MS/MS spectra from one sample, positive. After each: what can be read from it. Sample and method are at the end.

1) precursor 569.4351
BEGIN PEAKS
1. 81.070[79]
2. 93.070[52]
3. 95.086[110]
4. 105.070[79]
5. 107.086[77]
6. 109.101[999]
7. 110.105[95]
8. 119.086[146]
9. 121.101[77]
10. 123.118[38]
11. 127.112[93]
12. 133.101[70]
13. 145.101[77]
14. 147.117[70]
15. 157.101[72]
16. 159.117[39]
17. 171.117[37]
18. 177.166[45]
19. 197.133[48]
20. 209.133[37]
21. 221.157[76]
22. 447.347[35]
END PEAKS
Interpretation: C40H57O2+; most likely C40H56O2 as [M+H]+. No structure assigned. Likely class: Prenol lipids. Observed at 394 s.
Peak assignments: 197.133 C15H17+ | 157.101 C12H13+ | 147.117 C11H15+ | 145.101 C11H13+ | 133.101 C10H13+ | 127.112 C8H15O+ | 121.101 C9H13+ | 119.086 C9H11+ | 109.101 C8H13+ | 107.086 C8H11+ | 105.070 C8H9+ | 95.086 C7H11+ | 93.070 C7H9+ | 81.070 C6H9+
Possible structures for C40H56O2 [M+H]+ (probability): Zeaxanthin, CC(C=CC=C(C)C=CC1=C(C)CC(O)CC1(C)C)=CC=CC=C(C)C=CC=C(C)C=CC1=C(C)CC(O)CC1(C)C 0.30 | CC(C=CC=C(C)C=CC1=C(C)CCCC1(C)C)=CC=CC=C(C)C=CC=C(C)C1=CC2C(C)(C)CC(O)CC2(C)O1 0.05 | Cryptocapsin, CC(C=CC=C(C)C=CC(=O)C1(C)CC(O)CC1(C)C)=CC=CC=C(C)C=CC=C(C)C=CC1=C(C)CCCC1(C)C 0.04 | not listed 0.61

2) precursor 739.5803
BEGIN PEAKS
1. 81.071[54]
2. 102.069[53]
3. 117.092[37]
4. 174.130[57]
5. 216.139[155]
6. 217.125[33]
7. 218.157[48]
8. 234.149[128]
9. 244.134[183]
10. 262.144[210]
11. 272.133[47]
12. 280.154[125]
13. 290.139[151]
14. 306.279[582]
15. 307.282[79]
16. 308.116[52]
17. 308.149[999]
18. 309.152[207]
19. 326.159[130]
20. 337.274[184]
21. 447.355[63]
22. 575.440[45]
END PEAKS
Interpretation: Unassigned. Observed at 403 s.

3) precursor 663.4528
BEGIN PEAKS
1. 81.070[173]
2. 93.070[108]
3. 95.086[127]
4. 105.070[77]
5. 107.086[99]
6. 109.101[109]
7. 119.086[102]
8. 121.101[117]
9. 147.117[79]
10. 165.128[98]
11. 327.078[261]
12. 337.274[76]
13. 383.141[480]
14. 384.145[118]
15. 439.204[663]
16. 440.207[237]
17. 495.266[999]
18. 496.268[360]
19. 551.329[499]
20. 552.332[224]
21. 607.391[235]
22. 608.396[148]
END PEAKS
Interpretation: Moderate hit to Tris(2,4-di-tert-butylphenyl)phosphate, O=P(Oc1ccc(C(C)(C)C)cc1C(C)(C)C)(Oc1ccc(C(C)(C)C)cc1C(C)(C)C)Oc1ccc(C(C)(C)C)cc1C(C)(C)C; C42H63O4P as [M+H]+. The formula is firmer than the structure. Observed at 363 s.
Peak assignments: 607.391 C38H56O4P+ | 551.329 C34H48O4P+ | 495.266 C30H40O4P+ | 439.204 C26H32O4P+ | 383.141 C22H24O4P+ | 327.078 C18H16O4P+

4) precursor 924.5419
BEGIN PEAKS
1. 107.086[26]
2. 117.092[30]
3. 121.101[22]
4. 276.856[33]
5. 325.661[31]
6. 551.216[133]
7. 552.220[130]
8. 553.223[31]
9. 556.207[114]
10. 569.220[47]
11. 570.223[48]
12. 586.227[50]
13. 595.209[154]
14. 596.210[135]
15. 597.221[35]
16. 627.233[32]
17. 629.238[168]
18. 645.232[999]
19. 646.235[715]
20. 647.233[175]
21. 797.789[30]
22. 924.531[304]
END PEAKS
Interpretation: Unknown. Observed at 396 s.

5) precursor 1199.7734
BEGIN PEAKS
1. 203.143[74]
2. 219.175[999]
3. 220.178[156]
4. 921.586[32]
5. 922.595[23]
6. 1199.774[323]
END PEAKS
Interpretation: Antioxidant 1010, CC(C)(C)c1cc(CCC(=O)OCC(COC(=O)CCc2cc(C(C)(C)C)c(O)c(C(C)(C)C)c2)(COC(=O)CCc2cc(C(C)(C)C)c(O)c(C(C)(C)C)c2)COC(=O)CCc2cc(C(C)(C)C)c(O)c(C(C)(C)C)c2)cc(C(C)(C)C)c1O; C73H108O12, [M+Na]+. No standard was run. Observed at 410 s.
Peak assignments: 1199.774 C73H108NaO12+ (precursor) | 219.175 C15H23O+ (piece *Cc1cc(C(C)(C)C)c(O)c(C(C)(C)C)c1) | 203.143 C14H19O+
Possible structures for C73H108O12 [M+Na]+ (probability): Antioxidant 1010, CC(C)(C)c1cc(CCC(=O)OCC(COC(=O)CCc2cc(C(C)(C)C)c(O)c(C(C)(C)C)c2)(COC(=O)CCc2cc(C(C)(C)C)c(O)c(C(C)(C)C)c2)COC(=O)CCc2cc(C(C)(C)C)c(O)c(C(C)(C)C)c2)cc(C(C)(C)C)c1O 0.96 | not listed 0.04

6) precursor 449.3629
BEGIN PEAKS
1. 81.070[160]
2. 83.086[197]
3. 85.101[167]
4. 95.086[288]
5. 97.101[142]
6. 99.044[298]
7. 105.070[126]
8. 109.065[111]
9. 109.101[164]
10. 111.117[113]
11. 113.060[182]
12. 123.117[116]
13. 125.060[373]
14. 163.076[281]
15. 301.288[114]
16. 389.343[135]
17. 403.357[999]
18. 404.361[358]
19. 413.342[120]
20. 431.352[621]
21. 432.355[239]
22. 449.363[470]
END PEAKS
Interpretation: The ion is C28H49O4+. Observed at 362 s.
Peak assignments: 431.352 C28H47O3+ | 413.342 C28H45O2+ | 403.357 C27H47O2+ | 389.343 C26H45O2+ | 301.288 C22H37+ | 163.076 C10H11O2+ | 125.060 C7H9O2+ | 123.117 C9H15+ | 113.060 C6H9O2+ | 111.117 C8H15+ | 109.101 C8H13+ | 109.065 C7H9O+ | 105.070 C8H9+ | 99.044 C5H7O2+ | 97.101 C7H13+ | 95.086 C7H11+ | 85.101 C6H13+ | 83.086 C6H11+ | 81.070 C6H9+

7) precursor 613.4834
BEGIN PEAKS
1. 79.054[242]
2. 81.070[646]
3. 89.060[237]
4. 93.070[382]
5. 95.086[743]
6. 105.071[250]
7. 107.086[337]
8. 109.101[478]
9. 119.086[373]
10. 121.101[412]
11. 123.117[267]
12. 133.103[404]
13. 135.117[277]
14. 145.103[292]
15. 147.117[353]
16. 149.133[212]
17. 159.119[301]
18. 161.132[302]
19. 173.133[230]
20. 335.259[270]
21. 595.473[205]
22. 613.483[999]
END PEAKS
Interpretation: C39H65O5+; most likely C39H64O5 as [M+H]+. No structure assigned. Likely class: Glycerolipids. Observed at 376 s.
Peak assignments: 613.483 C39H65O5+ (precursor) | 595.473 C39H63O4+ | 335.259 C21H35O3+ | 173.133 C13H17+ | 161.132 C12H17+ | 149.133 C11H17+ | 147.117 C11H15+ | 135.117 C10H15+ | 123.117 C9H15+ | 121.101 C9H13+ | 119.086 C9H11+ | 109.101 C8H13+ | 107.086 C8H11+ | 95.086 C7H11+ | 93.070 C7H9+ | 81.070 C6H9+ | 79.054 C6H7+

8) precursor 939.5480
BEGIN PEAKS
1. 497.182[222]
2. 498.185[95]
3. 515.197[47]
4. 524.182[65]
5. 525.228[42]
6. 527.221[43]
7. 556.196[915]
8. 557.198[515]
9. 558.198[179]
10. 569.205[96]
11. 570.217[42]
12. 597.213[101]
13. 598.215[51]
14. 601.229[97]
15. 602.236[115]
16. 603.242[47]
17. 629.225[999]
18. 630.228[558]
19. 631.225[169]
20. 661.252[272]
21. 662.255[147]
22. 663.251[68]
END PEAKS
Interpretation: Unknown. Observed at 372 s.

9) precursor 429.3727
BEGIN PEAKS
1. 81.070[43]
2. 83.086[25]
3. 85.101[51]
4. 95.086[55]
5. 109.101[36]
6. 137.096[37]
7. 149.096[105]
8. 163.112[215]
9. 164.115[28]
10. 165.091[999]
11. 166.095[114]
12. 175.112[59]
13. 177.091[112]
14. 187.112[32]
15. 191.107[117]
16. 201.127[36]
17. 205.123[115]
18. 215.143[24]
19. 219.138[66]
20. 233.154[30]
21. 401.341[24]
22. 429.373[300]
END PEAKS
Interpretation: The ion is C29H49O2+. Likely class: Prenol lipids. Observed at 393 s.
Peak assignments: 429.373 C29H49O2+ (precursor) | 219.138 C14H19O2+ | 205.123 C13H17O2+ | 191.107 C12H15O2+ | 177.091 C11H13O2+ | 175.112 C12H15O+ | 165.091 C10H13O2+ | 163.112 C11H15O+ | 149.096 C10H13O+ | 95.086 C7H11+ | 85.101 C6H13+ | 81.070 C6H9+

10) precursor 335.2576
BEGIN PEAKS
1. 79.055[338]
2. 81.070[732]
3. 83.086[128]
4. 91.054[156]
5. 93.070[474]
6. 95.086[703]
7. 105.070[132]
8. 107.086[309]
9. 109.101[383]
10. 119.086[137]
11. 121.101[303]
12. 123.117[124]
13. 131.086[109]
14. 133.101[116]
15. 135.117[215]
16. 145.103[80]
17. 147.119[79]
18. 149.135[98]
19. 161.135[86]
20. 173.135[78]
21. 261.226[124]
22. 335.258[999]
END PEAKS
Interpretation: The ion is C21H35O3+. Possibly formed in the source. Observed at 371 s.
Peak assignments: 335.258 C21H35O3+ (precursor) | 135.117 C10H15+ | 133.101 C10H13+ | 131.086 C10H11+ | 123.117 C9H15+ | 121.101 C9H13+ | 119.086 C9H11+ | 109.101 C8H13+ | 107.086 C8H11+ | 105.070 C8H9+ | 95.086 C7H11+ | 93.070 C7H9+ | 91.054 C7H7+ | 83.086 C6H11+ | 81.070 C6H9+ | 79.055 C6H7+

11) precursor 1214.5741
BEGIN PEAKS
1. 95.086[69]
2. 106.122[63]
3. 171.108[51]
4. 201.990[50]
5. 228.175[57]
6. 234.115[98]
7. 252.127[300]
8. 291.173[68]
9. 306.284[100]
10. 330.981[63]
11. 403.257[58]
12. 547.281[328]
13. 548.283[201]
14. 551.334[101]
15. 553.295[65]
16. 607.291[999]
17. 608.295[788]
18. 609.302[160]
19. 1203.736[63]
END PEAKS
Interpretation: No confident match or formula. Observed at 356 s.

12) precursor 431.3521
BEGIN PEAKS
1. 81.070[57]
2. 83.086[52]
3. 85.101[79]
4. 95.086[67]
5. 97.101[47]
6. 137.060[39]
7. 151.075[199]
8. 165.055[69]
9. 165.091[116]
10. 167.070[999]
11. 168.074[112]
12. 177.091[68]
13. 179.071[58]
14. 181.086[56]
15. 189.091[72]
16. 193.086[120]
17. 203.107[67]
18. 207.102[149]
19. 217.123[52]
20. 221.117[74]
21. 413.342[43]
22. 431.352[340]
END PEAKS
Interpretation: The ion is C28H47O3+. Observed at 399 s.
Peak assignments: 431.352 C28H47O3+ (precursor) | 413.342 C28H45O2+ | 221.117 C13H17O3+ | 217.123 C14H17O2+ | 207.102 C12H15O3+ | 203.107 C13H15O2+ | 193.086 C11H13O3+ | 189.091 C12H13O2+ | 181.086 C10H13O3+ | 179.071 C10H11O3+ | 177.091 C11H13O2+ | 167.070 C9H11O3+ | 165.091 C10H13O2+ | 165.055 C9H9O3+ | 151.075 C9H11O2+ | 97.101 C7H13+ | 95.086 C7H11+ | 85.101 C6H13+ | 83.086 C6H11+ | 81.070 C6H9+

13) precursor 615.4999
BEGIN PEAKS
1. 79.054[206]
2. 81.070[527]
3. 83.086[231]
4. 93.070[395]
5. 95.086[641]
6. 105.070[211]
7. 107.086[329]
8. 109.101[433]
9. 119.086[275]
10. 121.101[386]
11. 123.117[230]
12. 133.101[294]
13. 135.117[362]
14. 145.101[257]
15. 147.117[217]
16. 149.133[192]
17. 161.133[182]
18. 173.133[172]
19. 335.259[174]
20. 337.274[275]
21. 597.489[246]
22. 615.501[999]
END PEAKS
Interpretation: The ion is C39H67O5+. Likely class: Glycerolipids. Observed at 387 s.
Peak assignments: 615.501 C39H67O5+ (precursor) | 597.489 C39H65O4+ | 337.274 C21H37O3+ | 335.259 C21H35O3+ | 173.133 C13H17+ | 161.133 C12H17+ | 149.133 C11H17+ | 147.117 C11H15+ | 145.101 C11H13+ | 135.117 C10H15+ | 133.101 C10H13+ | 123.117 C9H15+ | 121.101 C9H13+ | 119.086 C9H11+ | 109.101 C8H13+ | 107.086 C8H11+ | 105.070 C8H9+ | 95.086 C7H11+ | 93.070 C7H9+ | 83.086 C6H11+ | 81.070 C6H9+ | 79.054 C6H7+

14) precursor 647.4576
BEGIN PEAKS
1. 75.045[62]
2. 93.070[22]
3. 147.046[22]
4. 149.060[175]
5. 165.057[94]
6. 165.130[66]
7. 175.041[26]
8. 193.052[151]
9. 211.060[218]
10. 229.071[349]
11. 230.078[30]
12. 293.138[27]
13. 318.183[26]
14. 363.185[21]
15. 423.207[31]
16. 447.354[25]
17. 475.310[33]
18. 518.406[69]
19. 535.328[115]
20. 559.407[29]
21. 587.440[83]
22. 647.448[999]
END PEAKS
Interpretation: Not annotated. Observed at 393 s.

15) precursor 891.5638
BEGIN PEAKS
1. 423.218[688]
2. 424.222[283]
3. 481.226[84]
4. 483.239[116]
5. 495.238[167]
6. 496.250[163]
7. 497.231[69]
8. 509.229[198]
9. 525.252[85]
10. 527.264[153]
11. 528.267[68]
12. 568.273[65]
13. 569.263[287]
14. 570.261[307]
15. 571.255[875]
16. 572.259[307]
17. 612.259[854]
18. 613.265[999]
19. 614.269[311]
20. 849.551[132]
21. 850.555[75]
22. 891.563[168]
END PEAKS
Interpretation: Not annotated. Observed at 375 s.

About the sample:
Source: Zea mays with Bacillus subtilis
Instrument: Q-Exactive
Preparation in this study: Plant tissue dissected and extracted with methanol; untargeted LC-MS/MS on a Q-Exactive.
Extract: methanol
Treatment: Bacillus subtilis inoculation
Material: corn plant tissue
Study: Corn-Bacillus Interaction V
Tags: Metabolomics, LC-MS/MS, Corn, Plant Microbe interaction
